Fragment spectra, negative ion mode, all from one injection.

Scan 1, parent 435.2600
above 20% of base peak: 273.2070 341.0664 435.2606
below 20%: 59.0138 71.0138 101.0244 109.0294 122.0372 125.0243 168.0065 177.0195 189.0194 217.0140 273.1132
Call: Likely formula C21H40O9 ([M-H]-, ion C21H39O9-). Estimated probability 0.99. CE 27.5.
Peak formulas, by exact mass: 435.2606 precursor; 273.2070 C15H29O4-; 177.0195 C9H5O4-; 168.0065 C7H4O5-•; 125.0243 C6H5O3-; 122.0372 C7H6O2-•; 109.0294 C6H5O2-; 101.0244 C4H5O3-; 71.0138 C3H3O2-; 59.0138 C2H3O2-

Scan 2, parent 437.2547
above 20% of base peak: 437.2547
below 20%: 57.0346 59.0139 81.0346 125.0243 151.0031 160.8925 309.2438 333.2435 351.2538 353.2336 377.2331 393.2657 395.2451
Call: The ion is C24H37O7-. Estimated probability 0.99. CE 27.5.
Peak formulas, by exact mass: 437.2547 precursor; 395.2451 C22H35O6-; 393.2657 C23H37O5-; 377.2331 C22H33O5-; 353.2336 C20H33O5-; 351.2538 C21H35O4-; 333.2435 C21H33O3-; 309.2438 C19H33O3-; 125.0243 C6H5O3-; 81.0346 C5H5O-; 59.0139 C2H3O2-; 57.0346 C3H5O-

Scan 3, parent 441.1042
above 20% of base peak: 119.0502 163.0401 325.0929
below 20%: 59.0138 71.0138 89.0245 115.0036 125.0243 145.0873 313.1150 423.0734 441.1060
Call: Likely formula C19H22O12 ([M-H]-, ion C19H21O12-). Estimated probability 0.97. CE 27.5.
Peak formulas, by exact mass: 441.1060 precursor; 325.0929 C15H17O8-; 163.0401 C9H7O3-; 145.0873 C7H13O3-; 119.0502 C8H7O-; 115.0036 C4H3O4-; 71.0138 C3H3O2-
Chance of each structure for C19H22O12 [M-H]-: O=C(O)CC(OC(=O)C=Cc1ccc(OC2OC(CO)C(O)C(O)C2O)cc1)C(=O)O (in silico) (0.12); none of these (0.88)

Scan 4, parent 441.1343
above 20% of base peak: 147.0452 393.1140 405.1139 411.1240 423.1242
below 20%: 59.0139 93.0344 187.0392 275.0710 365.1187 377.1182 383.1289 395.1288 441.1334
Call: The ion is C27H21O6-. Estimated probability 0.99. CE 27.5.
Peak formulas, by exact mass: 441.1334 precursor; 423.1242 C27H19O5-; 411.1240 C26H19O5-; 405.1139 C27H17O4-; 395.1288 C26H19O4-; 393.1140 C26H17O4-; 383.1289 C25H19O4-; 377.1182 C26H17O3-; 365.1187 C25H17O3-; 275.0710 C18H11O3-; 147.0452 C9H7O2-; 59.0139 C2H3O2-

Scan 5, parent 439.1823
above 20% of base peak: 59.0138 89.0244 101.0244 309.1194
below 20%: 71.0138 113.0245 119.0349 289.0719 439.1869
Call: The ion is C18H31O12-. Estimated probability 0.98. CE 27.5.
Peak formulas, by exact mass: 439.1869 precursor; 309.1194 C12H21O9-; 119.0349 C4H7O4-; 113.0245 C5H5O3-; 101.0244 C4H5O3-; 89.0244 C3H5O3-; 71.0138 C3H3O2-; 59.0138 C2H3O2-
Chance of each structure for C18H32O12 [M-H]-: OCC1OC(OCCC=CCCOC2OC(CO)C(O)C(O)C2O)C(O)C(O)C1O (0.10); none of these (0.90)

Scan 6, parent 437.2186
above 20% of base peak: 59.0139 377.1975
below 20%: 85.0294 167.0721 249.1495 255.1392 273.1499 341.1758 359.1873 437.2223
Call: The ion is C23H33O8-. Estimated probability 0.90. CE 27.5.
Peak formulas, by exact mass: 437.2223 precursor; 377.1975 C21H29O6-; 359.1873 C21H27O5-; 341.1758 C21H25O4-; 273.1499 C17H21O3-; 255.1392 C17H19O2-; 249.1495 C15H21O3-; 167.0721 C9H11O3-; 85.0294 C4H5O2-; 59.0139 C2H3O2-

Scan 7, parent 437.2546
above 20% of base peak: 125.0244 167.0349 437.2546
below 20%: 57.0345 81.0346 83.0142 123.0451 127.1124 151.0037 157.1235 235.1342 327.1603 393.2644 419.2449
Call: Likely formula C24H38O7 ([M-H]-, ion C24H37O7-). Estimated probability 0.95. CE 27.5.
Peak formulas, by exact mass: 437.2546 precursor; 235.1342 C14H19O3-; 167.0349 C8H7O4-; 125.0244 C6H5O3-; 123.0451 C7H7O2-; 81.0346 C5H5O-

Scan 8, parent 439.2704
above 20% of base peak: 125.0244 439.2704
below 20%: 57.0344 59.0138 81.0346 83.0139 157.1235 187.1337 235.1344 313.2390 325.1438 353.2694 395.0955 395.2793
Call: The ion is C24H39O7-. Estimated probability 1.00. CE 27.5.
Peak formulas, by exact mass: 439.2704 precursor; 313.2390 C18H33O4-; 235.1344 C14H19O3-; 187.1337 C10H19O3-; 157.1235 C9H17O2-; 125.0244 C6H5O3-; 81.0346 C5H5O-; 57.0344 C3H5O-

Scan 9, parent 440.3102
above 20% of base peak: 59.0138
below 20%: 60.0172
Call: Not annotated. CE 27.5.

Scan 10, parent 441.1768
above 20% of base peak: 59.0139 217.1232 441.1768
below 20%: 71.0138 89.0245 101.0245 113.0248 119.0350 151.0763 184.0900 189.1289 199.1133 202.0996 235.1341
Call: Likely formula C21H30O10 ([M-H]-, ion C21H29O10-). Estimated probability 0.99. CE 27.5.
Peak formulas, by exact mass: 441.1768 precursor; 235.1341 C14H19O3-; 217.1232 C14H17O2-; 202.0996 C13H14O2-•; 199.1133 C14H15O-; 189.1289 C13H17O-; 184.0900 C13H12O-•; 151.0763 C9H11O2-; 119.0350 C4H7O4-; 113.0248 C5H5O3-; 101.0245 C4H5O3-; 89.0245 C3H5O3-; 71.0138 C3H3O2-; 59.0139 C2H3O2-

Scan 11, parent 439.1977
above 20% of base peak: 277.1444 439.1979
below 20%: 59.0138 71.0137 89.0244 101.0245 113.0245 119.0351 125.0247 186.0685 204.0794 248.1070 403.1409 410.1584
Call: Likely formula C22H32O9 ([M-H]-, ion C22H31O9-). Estimated probability 0.97. CE 27.5.
Peak formulas, by exact mass: 439.1979 precursor; 410.1584 C20H26O9-•; 277.1444 C16H21O4-; 204.0794 C12H12O3-•; 186.0685 C12H10O2-•; 125.0247 C6H5O3-; 119.0351 C4H7O4-; 113.0245 C5H5O3-; 101.0245 C4H5O3-; 89.0244 C3H5O3-; 71.0137 C3H3O2-; 59.0138 C2H3O2-

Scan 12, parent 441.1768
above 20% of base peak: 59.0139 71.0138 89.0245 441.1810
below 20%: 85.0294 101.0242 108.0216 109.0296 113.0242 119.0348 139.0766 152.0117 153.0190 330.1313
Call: [M-H]- of C21H30O10; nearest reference CC(C=CC1(O)C(C)=CC(=O)CC1(C)COC1OC(CO)C(O)C(O)C1O)=CC(=O)O, or a close isomer. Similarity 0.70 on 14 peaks. CE 27.5.
Peak formulas, by exact mass: 441.1810 precursor; 330.1313 C15H22O8-•; 139.0766 C8H11O2-; 119.0348 C4H7O4-; 113.0242 C5H5O3-; 109.0296 C6H5O2-; 101.0242 C4H5O3-; 89.0245 C3H5O3-; 85.0294 C4H5O2-; 71.0138 C3H3O2-; 59.0139 C2H3O2-

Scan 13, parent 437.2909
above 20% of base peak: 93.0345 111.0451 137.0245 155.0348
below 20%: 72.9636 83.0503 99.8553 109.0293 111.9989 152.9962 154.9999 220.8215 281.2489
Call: The ion is C25H41O6-. Estimated probability 1.00. CE 27.5.
Peak formulas, by exact mass: 281.2489 C18H33O2-; 155.0348 C7H7O4-; 137.0245 C7H5O3-; 111.0451 C6H7O2-; 93.0345 C6H5O-; 83.0503 C5H7O-

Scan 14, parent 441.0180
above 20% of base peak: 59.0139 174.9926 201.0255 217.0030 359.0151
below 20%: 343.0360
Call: Unknown. CE 27.5.

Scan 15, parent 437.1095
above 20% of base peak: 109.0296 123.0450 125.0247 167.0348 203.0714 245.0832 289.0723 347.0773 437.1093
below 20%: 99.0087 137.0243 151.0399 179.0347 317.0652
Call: Likely formula C20H22O11 ([M-H]-, ion C20H21O11-). Estimated probability 0.97. CE 27.5.
Peak formulas, by exact mass: 437.1093 precursor; 347.0773 C17H15O8-; 289.0723 C15H13O6-; 203.0714 C12H11O3-; 179.0347 C9H7O4-; 167.0348 C8H7O4-; 151.0399 C8H7O3-; 137.0243 C7H5O3-; 125.0247 C6H5O3-; 123.0450 C7H7O2-; 109.0296 C6H5O2-; 99.0087 C4H3O3-

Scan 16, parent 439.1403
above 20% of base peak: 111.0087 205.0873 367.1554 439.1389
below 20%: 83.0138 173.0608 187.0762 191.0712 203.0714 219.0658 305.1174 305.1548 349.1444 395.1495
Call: Likely formula C24H24O8 ([M-H]-, ion C24H23O8-). Estimated probability 0.74. CE 27.5.
Peak formulas, by exact mass: 439.1389 precursor; 395.1495 C23H23O6-; 367.1554 C22H23O5-; 349.1444 C22H21O4-; 305.1548 C21H21O2-; 219.0658 C12H11O4-; 205.0873 C12H13O3-; 203.0714 C12H11O3-; 191.0712 C11H11O3-; 187.0762 C12H11O2-; 173.0608 C11H9O2-; 111.0087 C5H3O3-; 83.0138 C4H3O2-

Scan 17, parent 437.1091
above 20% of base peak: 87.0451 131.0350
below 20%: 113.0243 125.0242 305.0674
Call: Tentative composition C20H21O11-. Estimated probability 0.53. CE 27.5.
Peak formulas, by exact mass: 305.0674 C15H13O7-; 131.0350 C5H7O4-; 125.0242 C6H5O3-; 87.0451 C4H7O2-

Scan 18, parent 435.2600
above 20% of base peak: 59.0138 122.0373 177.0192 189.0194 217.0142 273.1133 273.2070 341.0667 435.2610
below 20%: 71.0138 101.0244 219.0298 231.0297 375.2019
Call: Likely formula C21H40O9 ([M-H]-, ion C21H39O9-). Estimated probability 0.99. CE 27.5.
Peak formulas, by exact mass: 435.2610 precursor; 375.2019 C18H31O8-; 273.2070 C15H29O4-; 177.0192 C9H5O4-; 122.0373 C7H6O2-•; 101.0244 C4H5O3-; 71.0138 C3H3O2-; 59.0138 C2H3O2-

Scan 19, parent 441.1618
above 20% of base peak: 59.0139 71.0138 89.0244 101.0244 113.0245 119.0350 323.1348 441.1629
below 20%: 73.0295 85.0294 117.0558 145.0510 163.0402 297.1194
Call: Likely formula C17H30O13 ([M-H]-, ion C17H29O13-). Estimated probability 0.72. CE 27.5.
Peak formulas, by exact mass: 441.1629 precursor; 323.1348 C13H23O9-; 297.1194 C11H21O9-; 163.0402 C9H7O3-; 145.0510 C6H9O4-; 119.0350 C4H7O4-; 117.0558 C5H9O3-; 113.0245 C5H5O3-; 101.0244 C4H5O3-; 89.0244 C3H5O3-; 85.0294 C4H5O2-; 71.0138 C3H3O2-; 59.0139 C2H3O2-

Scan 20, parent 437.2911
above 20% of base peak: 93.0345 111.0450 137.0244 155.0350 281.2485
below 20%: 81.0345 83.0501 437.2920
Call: The ion is C25H41O6-. Estimated probability 1.00. CE 27.5.
Peak formulas, by exact mass: 437.2920 precursor; 281.2485 C18H33O2-; 155.0350 C7H7O4-; 137.0244 C7H5O3-; 111.0450 C6H7O2-; 93.0345 C6H5O-; 83.0501 C5H7O-; 81.0345 C5H5O-

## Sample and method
Source given for the study: Taxus wallichiana var. chinensis
Instrument: Q Exactive
Title: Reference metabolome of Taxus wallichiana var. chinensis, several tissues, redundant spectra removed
